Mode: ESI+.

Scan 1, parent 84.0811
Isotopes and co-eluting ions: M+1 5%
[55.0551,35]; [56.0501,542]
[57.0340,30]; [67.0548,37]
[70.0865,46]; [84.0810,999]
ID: The ion is C5H10N+. Confidence 1.00. Eluted at 430 s. Energy setting: 30.
Annotated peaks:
- 84.0810: C5H10N+ precursor
- 67.0548: C5H7+ (NH3 lost)
- 56.0501: C3H6N+ (C2H4 lost)
- 55.0551: C4H7+ (CH3N lost)
Chance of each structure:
- Prolinol, OCC1CCCN1 as [M+H-H2O]+ 21%
- piperidin-3-ol, OC1CCCNC1 as [M+H-H2O]+ 10%
- Tetrahydropyridine, C1=CNCCC1 as [M+H]+ 5%
- something else 64%

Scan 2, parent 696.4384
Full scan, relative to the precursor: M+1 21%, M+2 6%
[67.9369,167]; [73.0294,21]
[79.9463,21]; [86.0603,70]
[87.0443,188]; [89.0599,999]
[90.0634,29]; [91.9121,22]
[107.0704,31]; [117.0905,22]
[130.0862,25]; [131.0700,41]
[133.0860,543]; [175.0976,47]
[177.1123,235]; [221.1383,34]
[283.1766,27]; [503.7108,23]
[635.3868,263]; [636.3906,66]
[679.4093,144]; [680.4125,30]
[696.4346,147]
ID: The ion is C30H66NO16+. Confidence 0.99. Eluted at 446 s. Energy setting: 30.
Annotated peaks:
- 696.4346: C30H66NO16+ precursor
- 679.4093: C30H63O16+ (NH3 lost)
- 635.3868: C28H59O15+ (C2H7NO lost)
- 177.1123: C8H17O4+
- 131.0700: C6H11O3+
- 89.0599: C4H9O2+
- 87.0443: C4H7O2+

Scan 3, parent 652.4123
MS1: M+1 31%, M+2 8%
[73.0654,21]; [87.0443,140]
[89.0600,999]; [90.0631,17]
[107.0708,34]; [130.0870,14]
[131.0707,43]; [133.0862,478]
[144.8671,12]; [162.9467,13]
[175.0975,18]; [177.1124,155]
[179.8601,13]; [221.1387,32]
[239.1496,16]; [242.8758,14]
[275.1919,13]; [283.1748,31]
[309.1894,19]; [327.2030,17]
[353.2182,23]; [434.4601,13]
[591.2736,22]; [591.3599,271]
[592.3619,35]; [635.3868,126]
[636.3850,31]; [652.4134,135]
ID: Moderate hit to HO-PEG14-OH, OCCOCCOCCOCCOCCOCCOCCOCCOCCOCCOCCOCCOCCOCCO; C28H58O15 as [M+NH4]+. The formula is firmer than the structure. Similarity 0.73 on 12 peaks. Eluted at 433 s. Energy setting: 30.
Annotated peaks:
- 652.4134: C28H62NO15+ precursor
- 635.3868: C28H59O15+ (NH3 lost)
- 353.2182: C16H33O8+
- 221.1387: C10H21O5+
- 177.1124: C8H17O4+
- 131.0707: C6H11O3+
- 89.0600: C4H9O2+
- 87.0443: C4H7O2+
- 73.0654: C4H9O+

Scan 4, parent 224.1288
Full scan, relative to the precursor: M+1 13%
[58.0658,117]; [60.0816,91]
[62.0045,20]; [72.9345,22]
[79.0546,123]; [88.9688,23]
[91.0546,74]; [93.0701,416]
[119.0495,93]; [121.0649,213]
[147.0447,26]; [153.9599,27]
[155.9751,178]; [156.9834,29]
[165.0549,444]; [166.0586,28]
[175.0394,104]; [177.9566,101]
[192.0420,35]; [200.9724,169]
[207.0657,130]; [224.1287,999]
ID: The ion is C12H18NO3+. Confidence 1.00. Eluted at 428 s. Energy setting: 30.
Annotated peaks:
- 224.1287: C12H18NO3+ precursor
- 165.0549: C9H9O3+ (C3H9N lost)
- 147.0447: C9H7O2+ (C3H11NO lost)
- 121.0649: C8H9O+
- 119.0495: C8H7O+
- 93.0701: C7H9+
- 91.0546: C7H7+
- 79.0546: C6H7+
- 60.0816: C3H10N+
- 58.0658: C3H8N+

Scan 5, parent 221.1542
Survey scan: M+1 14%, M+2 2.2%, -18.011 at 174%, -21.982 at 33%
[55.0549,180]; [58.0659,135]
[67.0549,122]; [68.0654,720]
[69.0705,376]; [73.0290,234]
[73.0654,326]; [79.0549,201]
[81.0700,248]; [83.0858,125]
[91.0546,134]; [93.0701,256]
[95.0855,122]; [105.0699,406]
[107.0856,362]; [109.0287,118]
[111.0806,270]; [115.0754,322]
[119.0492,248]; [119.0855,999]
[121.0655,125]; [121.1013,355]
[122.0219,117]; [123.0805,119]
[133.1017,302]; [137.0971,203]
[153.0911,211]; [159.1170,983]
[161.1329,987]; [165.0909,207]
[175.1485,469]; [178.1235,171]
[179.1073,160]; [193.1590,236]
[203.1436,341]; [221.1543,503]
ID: The ion is C14H21O2+. Confidence 1.00. Eluted at 435 s. Energy setting: 30.
Annotated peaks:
- 221.1543: C14H21O2+ precursor
- 203.1436: C14H19O+ (H2O lost)
- 193.1590: C13H21O+ (CO lost)
- 179.1073: C11H15O2+ (C3H6 lost)
- 175.1485: C13H19+ (CH2O2 lost)
- 165.0909: C10H13O2+ (C4H8 lost)
- 161.1329: C12H17+ (C2H4O2 lost)
- 159.1170: C12H15+ (C2H6O2 lost)
- 153.0911: C9H13O2+ (C5H8 lost)
- 123.0805: C8H11O+ (C6H10O lost)
- 121.1013: C9H13+
- 121.0655: C8H9O+
- 119.0855: C9H11+
- 119.0492: C8H7O+
- 115.0754: C6H11O2+
- 111.0806: C7H11O+
- 109.0287: C6H5O2+
- 107.0856: C8H11+
- 105.0699: C8H9+
- 95.0855: C7H11+
- 93.0701: C7H9+
- 91.0546: C7H7+
- 83.0858: C6H11+
- 81.0700: C6H9+
- 79.0549: C6H7+
- 73.0654: C4H9O+
- 73.0290: C3H5O2+
- 69.0705: C5H9+
- 67.0549: C5H7+
- 55.0549: C4H7+
Chance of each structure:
- 1-oxacyclopentadeca-7,10,13-trien-2-one, O=C1CCCCC=CCC=CCC=CCO1 as [M+H]+ 6%
- 1a,1b-dihomo-jasmonic acid, CCC=CCC1C(=O)CCC1CCCC(=O)O as [M+H-H2O]+ 6%
- C=C1CCC=C(C)CCC2CC(=O)OCC12 as [M+H]+ 3%
- something else 85%

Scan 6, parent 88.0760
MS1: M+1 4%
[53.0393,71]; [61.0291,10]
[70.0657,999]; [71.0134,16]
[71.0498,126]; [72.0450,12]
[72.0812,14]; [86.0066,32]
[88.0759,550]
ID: Ion C4H10NO+, likely [M+H]+ of C4H9NO; structure open. Confidence 0.95. Eluted at 447 s. Energy setting: 30.
Annotated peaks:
- 88.0759: C4H10NO+ precursor
- 71.0498: C4H7O+ (NH3 lost)
- 70.0657: C4H8N+ (H2O lost)
- 53.0393: C4H5+ (H2O + NH3 lost)
Chance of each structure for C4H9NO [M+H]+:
- 3-iminobutan-2-ol, CC(=N)C(C)O 13%
- 4-iminobutan-2-ol, CC(O)CC=N 8%
- 4-iminobutan-1-ol, N=CCCCO 5%
- something else 74%

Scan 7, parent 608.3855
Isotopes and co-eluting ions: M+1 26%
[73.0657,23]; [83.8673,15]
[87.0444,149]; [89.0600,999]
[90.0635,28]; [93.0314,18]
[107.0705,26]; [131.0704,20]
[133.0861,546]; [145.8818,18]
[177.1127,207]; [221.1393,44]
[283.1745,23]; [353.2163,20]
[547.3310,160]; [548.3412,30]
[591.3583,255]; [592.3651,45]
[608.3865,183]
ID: Level 3: C26H54O14 | [M+NH4]+ | HO-PEG13-OH or isomer | OCCOCCOCCOCCOCCOCCOCCOCCOCCOCCOCCOCCOCCO. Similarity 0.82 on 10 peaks. Eluted at 418 s. Energy setting: 30.
Annotated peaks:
- 608.3865: C26H58NO14+ precursor
- 221.1393: C10H21O5+
- 177.1127: C8H17O4+
- 89.0600: C4H9O2+
- 87.0444: C4H7O2+
- 73.0657: C4H9O+

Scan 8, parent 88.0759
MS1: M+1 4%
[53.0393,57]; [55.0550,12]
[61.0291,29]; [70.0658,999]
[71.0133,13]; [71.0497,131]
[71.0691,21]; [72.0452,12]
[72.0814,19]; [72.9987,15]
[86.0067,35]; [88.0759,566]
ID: Ion C4H10NO+, likely [M+H]+ of C4H9NO; structure open. Confidence 0.95. Eluted at 432 s. Energy setting: 30.
Annotated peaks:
- 88.0759: C4H10NO+ precursor
- 71.0497: C4H7O+ (NH3 lost)
- 70.0658: C4H8N+ (H2O lost)
- 53.0393: C4H5+ (H2O + NH3 lost)
Chance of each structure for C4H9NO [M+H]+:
- 3-iminobutan-2-ol, CC(=N)C(C)O 13%
- 4-iminobutan-2-ol, CC(O)CC=N 8%
- 4-iminobutan-1-ol, N=CCCCO 5%
- something else 74%

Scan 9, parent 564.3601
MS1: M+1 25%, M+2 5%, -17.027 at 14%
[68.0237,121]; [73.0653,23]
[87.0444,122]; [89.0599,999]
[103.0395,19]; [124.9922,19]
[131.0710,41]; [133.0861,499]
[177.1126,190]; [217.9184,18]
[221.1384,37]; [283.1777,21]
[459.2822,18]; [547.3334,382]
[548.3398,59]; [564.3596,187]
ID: Level 3: C24H50O13 | [M+NH4]+ | dodecaethylene glycol or isomer | C(O)COCCOCCOCCOCCOCCOCCOCCOCCOCCOCCOCCO. Compound class: Organic oxygen compounds / Organooxygen compounds. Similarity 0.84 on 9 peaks. Eluted at 428 s. Energy setting: 30.
Annotated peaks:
- 564.3596: C24H54NO13+ precursor
- 547.3334: C24H51O13+ (NH3 lost)
- 221.1384: C10H21O5+
- 177.1126: C8H17O4+
- 131.0710: C6H11O3+
- 89.0599: C4H9O2+
- 87.0444: C4H7O2+
- 73.0653: C4H9O+

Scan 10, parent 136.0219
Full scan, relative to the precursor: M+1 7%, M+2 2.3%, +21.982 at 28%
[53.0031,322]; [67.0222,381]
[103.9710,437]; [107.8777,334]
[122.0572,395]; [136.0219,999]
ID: Unassigned. Eluted at 455 s. Energy setting: 30.

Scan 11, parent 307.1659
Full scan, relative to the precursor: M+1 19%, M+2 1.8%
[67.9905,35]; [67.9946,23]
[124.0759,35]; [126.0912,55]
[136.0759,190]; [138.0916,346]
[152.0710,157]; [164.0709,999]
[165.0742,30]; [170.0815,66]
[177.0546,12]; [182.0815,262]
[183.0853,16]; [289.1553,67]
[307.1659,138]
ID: The ion is C16H23N2O4+. Confidence 0.99. Eluted at 439 s. Energy setting: 30.
Annotated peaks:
- 307.1659: C16H23N2O4+ precursor
- 289.1553: C16H21N2O3+ (H2O lost)
- 182.0815: C9H12NO3+
- 170.0815: C8H12NO3+
- 164.0709: C9H10NO2+
- 152.0710: C8H10NO2+
- 138.0916: C8H12NO+
- 136.0759: C8H10NO+
- 126.0912: C7H12NO+

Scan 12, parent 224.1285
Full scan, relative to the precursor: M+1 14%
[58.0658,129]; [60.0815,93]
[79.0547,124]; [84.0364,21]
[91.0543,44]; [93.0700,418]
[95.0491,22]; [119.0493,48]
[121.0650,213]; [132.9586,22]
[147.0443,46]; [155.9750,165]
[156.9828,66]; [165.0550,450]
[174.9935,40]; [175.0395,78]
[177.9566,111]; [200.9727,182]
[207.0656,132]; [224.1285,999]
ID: The ion is C12H18NO3+. Confidence 1.00. Eluted at 444 s. Energy setting: 30.
Annotated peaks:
- 224.1285: C12H18NO3+ precursor
- 165.0550: C9H9O3+ (C3H9N lost)
- 147.0443: C9H7O2+ (C3H11NO lost)
- 121.0650: C8H9O+
- 119.0493: C8H7O+
- 95.0491: C6H7O+
- 93.0700: C7H9+
- 91.0543: C7H7+
- 79.0547: C6H7+
- 60.0815: C3H10N+
- 58.0658: C3H8N+

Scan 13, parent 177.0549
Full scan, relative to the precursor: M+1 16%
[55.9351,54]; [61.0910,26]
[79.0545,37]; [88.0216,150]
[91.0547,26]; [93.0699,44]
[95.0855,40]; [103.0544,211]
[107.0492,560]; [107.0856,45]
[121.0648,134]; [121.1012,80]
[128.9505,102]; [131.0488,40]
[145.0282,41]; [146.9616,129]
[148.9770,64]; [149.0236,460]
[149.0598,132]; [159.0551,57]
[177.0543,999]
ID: The ion is C10H9O3+. Confidence 0.90. Eluted at 457 s. Energy setting: 30.
Annotated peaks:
- 177.0543: C10H9O3+ precursor
- 149.0598: C9H9O2+ (CO lost)
- 149.0236: C8H5O3+ (C2H4 lost)
- 145.0282: C9H5O2+ (CH4O lost)
- 131.0488: C9H7O+ (CH2O2 lost)
- 121.0648: C8H9O+ (C2O2 lost)
- 107.0492: C7H7O+ (C3H2O2 lost)
- 103.0544: C8H7+ (C2H2O3 lost)
- 93.0699: C7H9+ (C3O3 lost)
- 91.0547: C7H7+ (C3H2O3 lost)
- 79.0545: C6H7+ (C4H2O3 lost)

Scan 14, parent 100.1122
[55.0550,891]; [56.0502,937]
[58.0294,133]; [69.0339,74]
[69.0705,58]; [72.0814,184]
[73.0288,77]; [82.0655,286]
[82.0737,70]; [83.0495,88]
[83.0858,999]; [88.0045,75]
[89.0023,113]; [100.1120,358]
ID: Ion C6H14N+, likely [M+H]+ of C6H13N; structure open. Confidence 0.98. Eluted at 423 s. Energy setting: 30.
Annotated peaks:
- 100.1120: C6H14N+ precursor
- 83.0858: C6H11+ (NH3 lost)
- 72.0814: C4H10N+ (C2H4 lost)
- 69.0705: C5H9+ (CH5N lost)
- 56.0502: C3H6N+ (C3H8 lost)
- 55.0550: C4H7+ (C2H7N lost)
Chance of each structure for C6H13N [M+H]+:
- Cyclohexylamine, NC1CCCCC1 44%
- something else 56%

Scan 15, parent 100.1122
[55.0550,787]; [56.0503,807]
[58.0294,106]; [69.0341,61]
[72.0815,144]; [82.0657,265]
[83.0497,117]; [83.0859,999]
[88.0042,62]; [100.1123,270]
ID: Ion C6H14N+, likely [M+H]+ of C6H13N; structure open. Class: Organonitrogen compounds. Confidence 0.99. Eluted at 455 s. Energy setting: 30.
Annotated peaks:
- 100.1123: C6H14N+ precursor
- 83.0859: C6H11+ (NH3 lost)
- 72.0815: C4H10N+ (C2H4 lost)
- 56.0503: C3H6N+ (C3H8 lost)
- 55.0550: C4H7+ (C2H7N lost)
Chance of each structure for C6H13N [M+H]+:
- Cyclohexylamine, NC1CCCCC1 45%
- something else 55%

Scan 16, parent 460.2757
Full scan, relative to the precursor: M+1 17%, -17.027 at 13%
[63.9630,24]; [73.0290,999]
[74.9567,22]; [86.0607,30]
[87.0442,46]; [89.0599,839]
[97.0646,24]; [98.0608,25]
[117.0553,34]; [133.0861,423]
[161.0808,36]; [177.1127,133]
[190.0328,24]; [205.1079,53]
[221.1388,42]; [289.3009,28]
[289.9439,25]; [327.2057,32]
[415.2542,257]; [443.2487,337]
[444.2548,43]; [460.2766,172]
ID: Ion C19H42NO11+, likely [M+NH4]+ of C19H38O11; structure open. Class: Carboxylic acids and derivatives. Confidence 0.95. Eluted at 423 s. Energy setting: 30.
Annotated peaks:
- 460.2766: C19H42NO11+ precursor
- 443.2487: C19H39O11+ (NH3 lost)
- 415.2542: C18H39O10+ (CH3NO lost)
- 221.1388: C10H21O5+
- 205.1079: C9H17O5+
- 177.1127: C8H17O4+
- 89.0599: C4H9O2+
- 87.0442: C4H7O2+
- 73.0290: C3H5O2+
Chance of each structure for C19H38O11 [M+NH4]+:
- O=COCCOCCOCCOCCOCCOCCOCCOCCOCCO (in silico) 21%
- something else 79%

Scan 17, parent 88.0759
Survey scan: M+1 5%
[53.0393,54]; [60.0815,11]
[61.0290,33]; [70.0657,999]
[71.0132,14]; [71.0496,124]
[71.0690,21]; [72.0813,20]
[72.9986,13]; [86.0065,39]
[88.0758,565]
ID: Ion C4H10NO+, likely [M+H]+ of C4H9NO; structure open. Confidence 0.95. Eluted at 416 s. Energy setting: 30.
Annotated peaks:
- 88.0758: C4H10NO+ precursor
- 71.0496: C4H7O+ (NH3 lost)
- 70.0657: C4H8N+ (H2O lost)
- 53.0393: C4H5+ (H2O + NH3 lost)
Chance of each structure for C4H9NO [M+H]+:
- 3-iminobutan-2-ol, CC(=N)C(C)O 13%
- 4-iminobutan-2-ol, CC(O)CC=N 8%
- 4-iminobutan-1-ol, N=CCCCO 5%
- something else 74%

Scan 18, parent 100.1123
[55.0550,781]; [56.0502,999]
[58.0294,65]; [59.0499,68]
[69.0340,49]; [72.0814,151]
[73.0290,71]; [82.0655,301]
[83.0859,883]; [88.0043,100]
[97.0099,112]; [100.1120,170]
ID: Ion C6H14N+, likely [M+H]+ of C6H13N; structure open. Confidence 0.99. Eluted at 439 s. Energy setting: 30.
Annotated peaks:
- 100.1120: C6H14N+ precursor
- 83.0859: C6H11+ (NH3 lost)
- 72.0814: C4H10N+ (C2H4 lost)
- 56.0502: C3H6N+ (C3H8 lost)
- 55.0550: C4H7+ (C2H7N lost)
Chance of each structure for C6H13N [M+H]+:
- Cyclohexylamine, NC1CCCCC1 44%
- something else 56%

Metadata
Acquired on: Thermo Scientific Q Exactive Plus
Repository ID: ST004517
